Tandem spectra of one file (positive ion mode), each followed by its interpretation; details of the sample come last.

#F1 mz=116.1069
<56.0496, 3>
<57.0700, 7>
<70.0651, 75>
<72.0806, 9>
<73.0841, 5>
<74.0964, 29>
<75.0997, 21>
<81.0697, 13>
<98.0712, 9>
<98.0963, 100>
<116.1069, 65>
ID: The ion is C6H14NO+. Estimated probability 1.00. tR 9.1 min.
Annotated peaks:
  116.1069 C6H14NO+ precursor
  98.0963 C6H12N+
  81.0697 C6H9+
  74.0964 C4H12N+
  72.0806 C4H10N+
  70.0651 C4H8N+
  57.0700 C4H9+

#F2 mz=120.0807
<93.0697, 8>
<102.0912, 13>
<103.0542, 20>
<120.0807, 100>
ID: The ion is C8H10N+. Estimated probability 0.99. tR 9.2 min.
Annotated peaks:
  120.0807 C8H10N+ precursor
  103.0542 C8H7+
  93.0697 C7H9+

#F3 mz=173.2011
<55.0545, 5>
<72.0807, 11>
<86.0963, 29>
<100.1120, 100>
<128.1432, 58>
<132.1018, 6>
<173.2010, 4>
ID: Likely formula C10H24N2 ([M+H]+, ion C10H25N2+). Class: Organonitrogen compounds. Estimated probability 0.97. tR 9.2 min.
Chance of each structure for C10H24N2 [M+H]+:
  0.13 1-N,1-N,3-N-triethylbutane-1,3-diamine, CCNC(C)CCN(CC)CC
  0.87 something else
Annotated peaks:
  173.2010 C10H25N2+ precursor
  128.1432 C8H18N+
  100.1120 C6H14N+
  86.0963 C5H12N+
  72.0807 C4H10N+
  55.0545 C4H7+

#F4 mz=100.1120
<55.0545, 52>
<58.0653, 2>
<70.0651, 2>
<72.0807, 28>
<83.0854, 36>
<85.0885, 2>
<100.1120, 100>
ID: The ion is C6H14N+. Class: Organonitrogen compounds. May be an in-source fragment. Estimated probability 1.00. tR 9.2 min.
Annotated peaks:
  100.1120 C6H14N+ precursor
  83.0854 C6H11+
  72.0807 C4H10N+
  58.0653 C3H8N+
  55.0545 C4H7+

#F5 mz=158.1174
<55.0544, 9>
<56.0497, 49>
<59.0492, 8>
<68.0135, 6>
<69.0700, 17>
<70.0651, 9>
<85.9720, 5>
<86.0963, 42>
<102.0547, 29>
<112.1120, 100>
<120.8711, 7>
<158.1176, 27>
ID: Likely formula C8H15NO2 ([M+H]+, ion C8H16NO2+). Estimated probability 0.85. tR 9.2 min.
Chance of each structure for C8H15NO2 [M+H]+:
  0.13 2-(ethenylamino)-4-methylpentanoic acid, C=CNC(CC(C)C)C(=O)O
  0.04 2-methyl-4-(2-methylpropyl)-1,3-oxazolidin-5-one, CC(C)CC1NC(C)OC1=O
  0.83 something else
Annotated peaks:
  158.1176 C8H16NO2+ precursor
  112.1120 C7H14N+
  102.0547 C4H8NO2+
  86.0963 C5H12N+
  70.0651 C4H8N+
  69.0700 C5H9+
  68.0135 C3H2NO+
  59.0492 C3H7O+
  56.0497 C3H6N+
  55.0544 C4H7+

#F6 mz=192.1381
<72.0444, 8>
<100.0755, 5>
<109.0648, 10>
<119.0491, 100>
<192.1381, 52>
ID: The ion is C12H18NO+. Class: Benzene and substituted derivatives. Estimated probability 1.00. tR 9.2 min.
Annotated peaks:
  192.1381 C12H18NO+ precursor
  119.0491 C8H7O+
  109.0648 C7H9O+
  100.0755 C5H10NO+
  72.0444 C3H6NO+

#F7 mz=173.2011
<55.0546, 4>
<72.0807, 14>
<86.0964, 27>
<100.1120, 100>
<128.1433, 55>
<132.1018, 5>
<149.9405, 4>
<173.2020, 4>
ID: Likely formula C10H24N2 ([M+H]+, ion C10H25N2+). Class: Organonitrogen compounds. Estimated probability 0.97. tR 9.2 min.
Chance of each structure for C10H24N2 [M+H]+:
  0.14 1-N,1-N,3-N-triethylbutane-1,3-diamine, CCNC(C)CCN(CC)CC
  0.86 something else
Annotated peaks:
  173.2020 C10H25N2+ precursor
  128.1433 C8H18N+
  100.1120 C6H14N+
  86.0964 C5H12N+
  72.0807 C4H10N+
  55.0546 C4H7+

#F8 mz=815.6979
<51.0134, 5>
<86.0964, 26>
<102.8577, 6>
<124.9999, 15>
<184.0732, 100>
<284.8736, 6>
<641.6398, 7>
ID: Lipid: SM 42:1;O2 (C47H95N2O6P, [M+H]+). tR 9.2 min.
Annotated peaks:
  184.0732 C5H15NO4P+
  124.9999 C2H6O4P+
  86.0964 C5H12N+

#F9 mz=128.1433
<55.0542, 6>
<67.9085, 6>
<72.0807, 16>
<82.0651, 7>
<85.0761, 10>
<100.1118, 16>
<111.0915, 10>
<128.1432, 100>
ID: The ion is C8H18N+. Estimated probability 0.99. tR 9.2 min.
Annotated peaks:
  128.1432 C8H18N+ precursor
  100.1118 C6H14N+
  72.0807 C4H10N+
  55.0542 C4H7+

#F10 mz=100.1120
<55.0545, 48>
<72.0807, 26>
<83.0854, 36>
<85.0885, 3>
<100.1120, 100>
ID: The ion is C6H14N+. Class: Organonitrogen compounds. May be an in-source fragment. Estimated probability 1.00. tR 9.2 min.
Annotated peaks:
  100.1120 C6H14N+ precursor
  83.0854 C6H11+
  72.0807 C4H10N+
  55.0545 C4H7+

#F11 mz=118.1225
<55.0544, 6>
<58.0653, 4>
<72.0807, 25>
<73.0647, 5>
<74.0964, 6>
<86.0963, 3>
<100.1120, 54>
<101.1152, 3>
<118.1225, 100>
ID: N,N-Diethylethanolamine, CCN(CC)CCO; C6H15NO, [M+H]+. No standard was run. Class: Organonitrogen compounds. Estimated probability 0.96. tR 9.3 min.
Chance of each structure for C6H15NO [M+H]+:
  0.96 N,N-Diethylethanolamine, CCN(CC)CCO
  0.04 something else
Annotated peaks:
  118.1225 C6H16NO+ precursor
  100.1120 C6H14N+
  86.0963 C5H12N+
  74.0964 C4H12N+
  73.0647 C4H9O+
  72.0807 C4H10N+
  58.0653 C3H8N+
  55.0544 C4H7+

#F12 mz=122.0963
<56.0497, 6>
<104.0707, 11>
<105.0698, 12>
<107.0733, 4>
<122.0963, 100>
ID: Likely formula C8H11N ([M+H]+, ion C8H12N+). Estimated probability 0.98. tR 9.3 min.
Chance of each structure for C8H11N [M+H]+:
  0.38 Phenethylamine, NCCc1ccccc1
  0.08 3,5-Xylidine, Cc1cc(C)cc(N)c1
  0.08 2,5-Xylidine, Cc1ccc(C)c(N)c1
  0.46 something else
Annotated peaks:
  122.0963 C8H12N+ precursor
  105.0698 C8H9+
  56.0497 C3H6N+

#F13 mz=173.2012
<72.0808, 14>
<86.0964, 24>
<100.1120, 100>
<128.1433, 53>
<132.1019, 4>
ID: Likely formula C10H24N2 ([M+H]+, ion C10H25N2+). Class: Organonitrogen compounds. Estimated probability 0.97. tR 9.3 min.
Chance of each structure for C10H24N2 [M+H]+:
  0.14 1-N,1-N,3-N-triethylbutane-1,3-diamine, CCNC(C)CCN(CC)CC
  0.86 something else
Annotated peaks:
  128.1433 C8H18N+
  100.1120 C6H14N+
  86.0964 C5H12N+
  72.0808 C4H10N+

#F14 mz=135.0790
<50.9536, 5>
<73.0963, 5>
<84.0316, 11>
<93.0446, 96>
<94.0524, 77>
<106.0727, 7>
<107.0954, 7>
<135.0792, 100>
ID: No annotation. tR 9.3 min.

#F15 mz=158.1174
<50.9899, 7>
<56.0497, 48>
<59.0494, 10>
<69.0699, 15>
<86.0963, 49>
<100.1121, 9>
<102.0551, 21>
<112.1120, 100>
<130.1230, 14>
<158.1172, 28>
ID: Likely formula C8H15NO2 ([M+H]+, ion C8H16NO2+). Estimated probability 0.85. tR 9.3 min.
Chance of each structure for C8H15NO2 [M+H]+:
  0.13 2-(ethenylamino)-4-methylpentanoic acid, C=CNC(CC(C)C)C(=O)O
  0.04 2-methyl-4-(2-methylpropyl)-1,3-oxazolidin-5-one, CC(C)CC1NC(C)OC1=O
  0.83 something else
Annotated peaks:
  158.1172 C8H16NO2+ precursor
  130.1230 C7H16NO+
  112.1120 C7H14N+
  102.0551 C4H8NO2+
  100.1121 C6H14N+
  86.0963 C5H12N+
  69.0699 C5H9+
  59.0494 C3H7O+
  56.0497 C3H6N+

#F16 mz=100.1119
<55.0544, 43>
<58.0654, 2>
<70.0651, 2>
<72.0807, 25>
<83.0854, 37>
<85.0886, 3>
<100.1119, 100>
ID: The ion is C6H14N+. Class: Organonitrogen compounds. Estimated probability 1.00. tR 9.3 min.
Annotated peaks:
  100.1119 C6H14N+ precursor
  83.0854 C6H11+
  72.0807 C4H10N+
  70.0651 C4H8N+
  58.0654 C3H8N+
  55.0544 C4H7+

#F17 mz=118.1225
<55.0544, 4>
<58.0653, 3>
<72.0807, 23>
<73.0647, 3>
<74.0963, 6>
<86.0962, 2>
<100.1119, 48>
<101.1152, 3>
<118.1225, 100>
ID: N,N-Diethylethanolamine, CCN(CC)CCO; C6H15NO, [M+H]+. No standard was run. Class: Organonitrogen compounds. Estimated probability 0.96. tR 9.3 min.
Chance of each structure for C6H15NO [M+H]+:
  0.96 N,N-Diethylethanolamine, CCN(CC)CCO
  0.04 something else
Annotated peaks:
  118.1225 C6H16NO+ precursor
  100.1119 C6H14N+
  74.0963 C4H12N+
  73.0647 C4H9O+
  72.0807 C4H10N+
  58.0653 C3H8N+
  55.0544 C4H7+

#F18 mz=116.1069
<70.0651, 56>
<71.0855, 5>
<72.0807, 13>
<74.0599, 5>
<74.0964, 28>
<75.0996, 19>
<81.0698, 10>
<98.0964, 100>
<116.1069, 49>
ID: The ion is C6H14NO+. Estimated probability 1.00. tR 9.3 min.
Annotated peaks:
  116.1069 C6H14NO+ precursor
  98.0964 C6H12N+
  81.0698 C6H9+
  74.0964 C4H12N+
  74.0599 C3H8NO+
  72.0807 C4H10N+
  71.0855 C5H11+
  70.0651 C4H8N+

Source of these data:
Organism or sample type: Mus musculus
Acquired on: Q Exactive
Material: cecum
Extract: 70% methanol
Project: BAAT knockout mouse metabolome
